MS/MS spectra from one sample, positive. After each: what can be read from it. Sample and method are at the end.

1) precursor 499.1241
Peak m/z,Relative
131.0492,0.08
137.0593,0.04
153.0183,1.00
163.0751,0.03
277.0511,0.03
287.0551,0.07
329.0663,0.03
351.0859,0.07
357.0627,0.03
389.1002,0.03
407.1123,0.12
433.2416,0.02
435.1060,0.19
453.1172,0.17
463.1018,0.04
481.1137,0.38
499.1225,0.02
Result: Fragment formulas: 481.1137 C25H21O10+, 453.1172 C24H21O9+, 435.1060 C24H19O8+, 407.1123 C23H19O7+, 153.0183 C7H5O4+, 131.0492 C9H7O+. Ion formula C25H23O11+; adduct and structure open. tR 5.6 min.

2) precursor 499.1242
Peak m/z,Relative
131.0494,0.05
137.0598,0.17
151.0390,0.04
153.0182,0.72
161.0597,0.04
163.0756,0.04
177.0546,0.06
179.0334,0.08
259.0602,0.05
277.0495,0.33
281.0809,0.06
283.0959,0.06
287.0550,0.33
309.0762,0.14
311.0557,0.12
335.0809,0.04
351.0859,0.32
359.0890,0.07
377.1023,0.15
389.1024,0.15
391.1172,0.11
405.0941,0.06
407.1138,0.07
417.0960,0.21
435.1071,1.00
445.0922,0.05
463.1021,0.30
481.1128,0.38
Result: Main product ions: 481.1128 C25H21O10+, 435.1071 C24H19O8+, 351.0859 C20H15O6+, 287.0550 C15H11O6+, 277.0495 C17H9O4+, 153.0182 C7H5O4+. Likely formula C25H22O11 ([M+H]+, ion C25H23O11+). tR 5.6 min.
Possible structures for C25H22O11 [M+H]+ (probability): 20% Silyamandin, COc1cc(C2C(C(=O)O)C=C(C3Oc4cc(O)cc(O)c4C(=O)C3O)C3C(=O)OCC32)ccc1O; 80% not listed

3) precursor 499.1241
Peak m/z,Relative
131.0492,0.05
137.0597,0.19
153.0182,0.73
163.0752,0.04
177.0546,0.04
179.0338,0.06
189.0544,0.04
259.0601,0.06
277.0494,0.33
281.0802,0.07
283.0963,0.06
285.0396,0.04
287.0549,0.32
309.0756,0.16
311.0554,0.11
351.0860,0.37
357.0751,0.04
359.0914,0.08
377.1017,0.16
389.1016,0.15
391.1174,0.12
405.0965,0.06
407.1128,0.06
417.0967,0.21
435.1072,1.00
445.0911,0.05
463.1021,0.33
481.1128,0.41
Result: Likely formula C25H22O11 ([M+H]+, ion C25H23O11+). tR 5.6 min.
Possible structures for C25H22O11 [M+H]+ (probability): 20% Silyamandin, COc1cc(C2C(C(=O)O)C=C(C3Oc4cc(O)cc(O)c4C(=O)C3O)C3C(=O)OCC32)ccc1O; 80% not listed

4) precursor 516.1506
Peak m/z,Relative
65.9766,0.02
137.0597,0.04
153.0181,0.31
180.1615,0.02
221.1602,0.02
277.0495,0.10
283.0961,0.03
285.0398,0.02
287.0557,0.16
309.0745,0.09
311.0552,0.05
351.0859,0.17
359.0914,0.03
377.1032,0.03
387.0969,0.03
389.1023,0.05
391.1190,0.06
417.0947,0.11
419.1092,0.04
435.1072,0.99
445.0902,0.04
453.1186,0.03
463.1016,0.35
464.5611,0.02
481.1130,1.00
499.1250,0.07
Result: Fragments: 481.1130 C25H21O10+, 435.1072 C24H19O8+. Likely formula C25H22O11 ([M+NH4]+, ion C25H26NO11+). tR 5.6 min.
Possible structures for C25H22O11 [M+NH4]+ (probability): 33% Silyamandin, COc1cc(C2C(C(=O)O)C=C(C3Oc4cc(O)cc(O)c4C(=O)C3O)C3C(=O)OCC32)ccc1O; 67% not listed

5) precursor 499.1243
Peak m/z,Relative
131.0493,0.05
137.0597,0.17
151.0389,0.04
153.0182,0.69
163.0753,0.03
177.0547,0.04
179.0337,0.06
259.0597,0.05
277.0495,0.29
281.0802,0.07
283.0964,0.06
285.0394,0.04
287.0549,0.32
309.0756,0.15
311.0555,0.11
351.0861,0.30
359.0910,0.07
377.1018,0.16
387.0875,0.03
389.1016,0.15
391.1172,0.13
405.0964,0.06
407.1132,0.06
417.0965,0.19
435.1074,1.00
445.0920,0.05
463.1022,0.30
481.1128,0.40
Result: Likely formula C25H22O11 ([M+H]+, ion C25H23O11+). tR 5.7 min.
Possible structures for C25H22O11 [M+H]+ (probability): 20% Silyamandin, COc1cc(C2C(C(=O)O)C=C(C3Oc4cc(O)cc(O)c4C(=O)C3O)C3C(=O)OCC32)ccc1O; 80% not listed

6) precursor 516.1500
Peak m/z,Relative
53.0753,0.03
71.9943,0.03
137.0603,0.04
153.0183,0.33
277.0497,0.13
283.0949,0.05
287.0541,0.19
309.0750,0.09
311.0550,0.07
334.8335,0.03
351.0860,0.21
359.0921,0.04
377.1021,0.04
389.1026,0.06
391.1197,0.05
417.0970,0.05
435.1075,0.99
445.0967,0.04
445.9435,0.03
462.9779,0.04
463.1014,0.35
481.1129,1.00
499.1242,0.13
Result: Likely formula C25H22O11 ([M+NH4]+, ion C25H26NO11+). tR 5.7 min.
Possible structures for C25H22O11 [M+NH4]+ (probability): 33% Silyamandin, COc1cc(C2C(C(=O)O)C=C(C3Oc4cc(O)cc(O)c4C(=O)C3O)C3C(=O)OCC32)ccc1O; 67% not listed

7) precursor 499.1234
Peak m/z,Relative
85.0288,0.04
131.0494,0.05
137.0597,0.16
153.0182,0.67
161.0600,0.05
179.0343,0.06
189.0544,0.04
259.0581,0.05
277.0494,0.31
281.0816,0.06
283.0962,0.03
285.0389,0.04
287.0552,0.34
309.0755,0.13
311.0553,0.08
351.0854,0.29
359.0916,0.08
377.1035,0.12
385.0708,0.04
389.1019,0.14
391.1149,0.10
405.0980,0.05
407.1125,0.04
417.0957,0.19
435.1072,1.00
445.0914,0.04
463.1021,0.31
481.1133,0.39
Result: Ion formula C25H23O11+; adduct and structure open. tR 5.7 min.

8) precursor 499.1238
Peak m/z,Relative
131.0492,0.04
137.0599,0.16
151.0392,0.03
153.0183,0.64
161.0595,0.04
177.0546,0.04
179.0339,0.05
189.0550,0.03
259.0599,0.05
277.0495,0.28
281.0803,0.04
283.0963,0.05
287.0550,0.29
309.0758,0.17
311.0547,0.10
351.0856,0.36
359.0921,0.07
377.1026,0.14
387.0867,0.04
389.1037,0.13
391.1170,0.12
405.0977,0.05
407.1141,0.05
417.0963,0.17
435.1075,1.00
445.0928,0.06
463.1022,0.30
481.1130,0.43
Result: Likely formula C25H22O11 ([M+H]+, ion C25H23O11+). tR 5.7 min.
Possible structures for C25H22O11 [M+H]+ (probability): 20% Silyamandin, COc1cc(C2C(C(=O)O)C=C(C3Oc4cc(O)cc(O)c4C(=O)C3O)C3C(=O)OCC32)ccc1O; 80% not listed

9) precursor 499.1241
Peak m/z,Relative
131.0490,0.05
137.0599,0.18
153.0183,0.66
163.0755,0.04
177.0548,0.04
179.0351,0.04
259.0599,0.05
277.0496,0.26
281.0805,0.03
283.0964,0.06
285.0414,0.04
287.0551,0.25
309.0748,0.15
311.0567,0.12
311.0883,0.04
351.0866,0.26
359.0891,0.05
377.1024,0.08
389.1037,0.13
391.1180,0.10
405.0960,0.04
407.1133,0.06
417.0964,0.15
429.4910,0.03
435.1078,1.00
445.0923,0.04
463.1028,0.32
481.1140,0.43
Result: Likely formula C25H22O11 ([M+H]+, ion C25H23O11+). tR 5.7 min.
Possible structures for C25H22O11 [M+H]+ (probability): 20% Silyamandin, COc1cc(C2C(C(=O)O)C=C(C3Oc4cc(O)cc(O)c4C(=O)C3O)C3C(=O)OCC32)ccc1O; 80% not listed

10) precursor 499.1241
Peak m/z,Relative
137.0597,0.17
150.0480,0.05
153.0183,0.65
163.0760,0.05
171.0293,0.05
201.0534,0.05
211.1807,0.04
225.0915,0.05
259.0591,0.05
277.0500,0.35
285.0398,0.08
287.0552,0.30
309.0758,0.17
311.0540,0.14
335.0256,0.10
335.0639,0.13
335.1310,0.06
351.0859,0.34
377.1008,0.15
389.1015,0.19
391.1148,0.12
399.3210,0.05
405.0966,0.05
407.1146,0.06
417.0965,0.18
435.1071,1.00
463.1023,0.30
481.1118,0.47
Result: Likely formula C25H22O11 ([M+H]+, ion C25H23O11+). tR 5.7 min.
Possible structures for C25H22O11 [M+H]+ (probability): 20% Silyamandin, COc1cc(C2C(C(=O)O)C=C(C3Oc4cc(O)cc(O)c4C(=O)C3O)C3C(=O)OCC32)ccc1O; 80% not listed

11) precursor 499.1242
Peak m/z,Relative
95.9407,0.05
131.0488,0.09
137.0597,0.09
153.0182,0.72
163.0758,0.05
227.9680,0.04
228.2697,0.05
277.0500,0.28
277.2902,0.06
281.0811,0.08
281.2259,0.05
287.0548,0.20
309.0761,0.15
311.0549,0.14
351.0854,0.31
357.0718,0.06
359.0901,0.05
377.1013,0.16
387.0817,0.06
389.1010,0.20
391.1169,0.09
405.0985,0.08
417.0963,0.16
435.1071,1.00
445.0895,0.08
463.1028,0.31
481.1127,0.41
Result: Ion formula C25H23O11+; adduct and structure open. tR 5.7 min.

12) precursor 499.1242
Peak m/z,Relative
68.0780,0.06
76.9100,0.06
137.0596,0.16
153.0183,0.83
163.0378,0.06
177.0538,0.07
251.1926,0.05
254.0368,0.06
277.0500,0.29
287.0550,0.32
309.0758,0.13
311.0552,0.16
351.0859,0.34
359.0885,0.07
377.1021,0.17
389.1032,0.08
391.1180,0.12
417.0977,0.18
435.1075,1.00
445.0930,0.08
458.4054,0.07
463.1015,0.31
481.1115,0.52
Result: Ion formula C25H23O11+; adduct and structure open. tR 5.8 min.

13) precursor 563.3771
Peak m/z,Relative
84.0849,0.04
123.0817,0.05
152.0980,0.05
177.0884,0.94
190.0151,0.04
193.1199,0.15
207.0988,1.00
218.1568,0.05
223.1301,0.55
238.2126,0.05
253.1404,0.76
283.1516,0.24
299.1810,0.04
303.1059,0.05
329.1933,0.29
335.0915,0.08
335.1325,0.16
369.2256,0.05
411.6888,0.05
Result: Unassigned. tR 6.0 min.

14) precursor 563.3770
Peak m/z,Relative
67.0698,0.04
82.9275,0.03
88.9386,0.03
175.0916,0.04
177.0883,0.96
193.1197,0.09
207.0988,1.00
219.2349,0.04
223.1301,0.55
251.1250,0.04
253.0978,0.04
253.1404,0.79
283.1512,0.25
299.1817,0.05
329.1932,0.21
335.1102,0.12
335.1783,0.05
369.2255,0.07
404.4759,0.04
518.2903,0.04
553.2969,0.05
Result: Unassigned. tR 6.1 min.

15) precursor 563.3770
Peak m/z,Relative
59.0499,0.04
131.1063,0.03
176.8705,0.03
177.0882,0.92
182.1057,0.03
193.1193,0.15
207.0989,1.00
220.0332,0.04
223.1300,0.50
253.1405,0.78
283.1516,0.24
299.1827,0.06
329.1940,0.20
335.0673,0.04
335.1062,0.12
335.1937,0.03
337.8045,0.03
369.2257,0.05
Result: No confident match or formula. tR 6.2 min.

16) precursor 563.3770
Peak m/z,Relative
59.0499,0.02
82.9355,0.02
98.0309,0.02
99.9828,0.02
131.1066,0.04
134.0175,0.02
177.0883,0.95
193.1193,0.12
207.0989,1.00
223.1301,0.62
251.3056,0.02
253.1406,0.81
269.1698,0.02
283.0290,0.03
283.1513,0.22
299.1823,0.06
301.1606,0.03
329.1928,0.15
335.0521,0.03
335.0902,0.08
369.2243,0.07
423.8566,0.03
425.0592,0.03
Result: Not annotated. tR 6.3 min.

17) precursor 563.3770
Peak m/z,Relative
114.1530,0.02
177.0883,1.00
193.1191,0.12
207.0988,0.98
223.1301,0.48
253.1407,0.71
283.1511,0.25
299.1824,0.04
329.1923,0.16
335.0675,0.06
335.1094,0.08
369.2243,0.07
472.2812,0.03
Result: No annotation. tR 6.3 min.

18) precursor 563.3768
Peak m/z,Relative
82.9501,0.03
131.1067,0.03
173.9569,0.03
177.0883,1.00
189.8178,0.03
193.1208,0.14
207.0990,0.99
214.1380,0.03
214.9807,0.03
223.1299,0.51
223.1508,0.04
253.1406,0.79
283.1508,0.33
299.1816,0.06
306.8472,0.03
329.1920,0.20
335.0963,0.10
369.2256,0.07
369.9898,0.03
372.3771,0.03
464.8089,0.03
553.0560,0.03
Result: Unknown. tR 6.4 min.

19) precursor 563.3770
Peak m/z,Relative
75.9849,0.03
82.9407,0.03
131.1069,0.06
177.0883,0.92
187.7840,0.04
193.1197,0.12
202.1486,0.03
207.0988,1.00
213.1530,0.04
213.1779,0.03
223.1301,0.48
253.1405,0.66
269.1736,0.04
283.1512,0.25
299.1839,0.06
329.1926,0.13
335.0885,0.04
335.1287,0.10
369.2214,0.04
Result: Unknown. tR 6.5 min.

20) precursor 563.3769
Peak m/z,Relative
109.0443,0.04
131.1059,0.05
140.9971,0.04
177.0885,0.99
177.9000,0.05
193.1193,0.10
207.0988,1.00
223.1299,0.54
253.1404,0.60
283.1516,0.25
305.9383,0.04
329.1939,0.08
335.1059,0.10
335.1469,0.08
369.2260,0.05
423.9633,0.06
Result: Not annotated. tR 6.5 min.

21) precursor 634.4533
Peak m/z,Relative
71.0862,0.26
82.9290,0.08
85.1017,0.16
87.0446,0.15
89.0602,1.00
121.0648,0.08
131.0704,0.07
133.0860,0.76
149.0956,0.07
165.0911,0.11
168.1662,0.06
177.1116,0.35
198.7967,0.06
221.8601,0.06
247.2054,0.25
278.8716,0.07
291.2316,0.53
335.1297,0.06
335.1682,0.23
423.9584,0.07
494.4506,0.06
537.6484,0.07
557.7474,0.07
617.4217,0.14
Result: Ion formula C33H64NO10+; adduct and structure open. tR 6.7 min.

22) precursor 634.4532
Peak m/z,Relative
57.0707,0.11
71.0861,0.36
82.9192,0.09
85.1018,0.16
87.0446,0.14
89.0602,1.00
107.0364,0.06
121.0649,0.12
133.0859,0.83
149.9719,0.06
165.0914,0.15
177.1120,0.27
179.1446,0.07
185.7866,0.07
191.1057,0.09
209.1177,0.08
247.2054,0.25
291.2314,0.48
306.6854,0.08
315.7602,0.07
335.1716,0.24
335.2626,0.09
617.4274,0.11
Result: Fragment formulas: 291.2314 C19H31O2+, 133.0859 C6H13O3+, 89.0602 C4H9O2+, 71.0861 C5H11+. [M+NH4]+ of C33H60O10. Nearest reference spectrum Nonoxynol-9, c1cc(CCCCCCCCC)ccc1OCCOCCOCCOCCOCCOCCOCCOCCOCCO; the fit is partial, so an isomer is as likely. tR 6.7 min.

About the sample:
Source: Silybum marianum
MS platform: Orbitrap Fusion
Material: flower
Setting: botanical garden, adult live plants
Data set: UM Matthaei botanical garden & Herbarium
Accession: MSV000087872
